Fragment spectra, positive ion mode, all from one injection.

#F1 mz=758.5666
W ≤ 5 %: 125.0021 [C2H6O4P+]. M 5–20 %: 689.5123 [C38H74O8P+ loss of C4H7N],690.5045,264.2691 [C18H34N+],758.5623,639.4946,236.2370,756.5395,185.0784. VS > 50 %: 184.0734.
Interpretation: Level 3: PC 34:2 | C42H80NO8P | [M+H]+. Sum composition; the individual chains are not resolved. RT = 11.0 min

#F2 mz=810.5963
W ≤ 5 %: 808.4684,625.4995 [C37H70O5P+]. M 5–20 %: 810.5944,808.5748,641.5010,185.0741,642.5094. VS > 50 %: 184.0730.
Interpretation: Level 3: PC 38:4 | C46H84NO8P | [M+H]+. RT = 11.5 min

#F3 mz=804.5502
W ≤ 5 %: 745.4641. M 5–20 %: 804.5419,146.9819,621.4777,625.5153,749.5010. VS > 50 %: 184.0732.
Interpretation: The ion is C46H79NO8P+. Likely class: Glycerophospholipids. Estimated probability 0.94. RT = 12.1 min

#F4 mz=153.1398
W ≤ 5 %: 126.1139. M 5–20 %: 125.1064,111.0925 [C6H11N2+ loss of C3H6],108.0789,121.0837,98.0853,109.0768 [C6H9N2+ loss of C3H8],84.0687. S 20–50 %: 96.0811 [C6H10N+ loss of C3H7N]. VS > 50 %: 153.1391 [C9H17N2+ (precursor)].
Interpretation: The ion is C9H17N2+. Likely class: Azepanes. Estimated probability 1.00. RT = 12.2 min

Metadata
Species: Homo sapiens
MS platform: maXis
Study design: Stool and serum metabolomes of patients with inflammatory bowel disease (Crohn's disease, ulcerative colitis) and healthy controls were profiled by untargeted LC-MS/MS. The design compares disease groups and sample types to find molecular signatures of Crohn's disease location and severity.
Sample metadata: clinical group: inflammatory bowel disease; material: blood serum
Project: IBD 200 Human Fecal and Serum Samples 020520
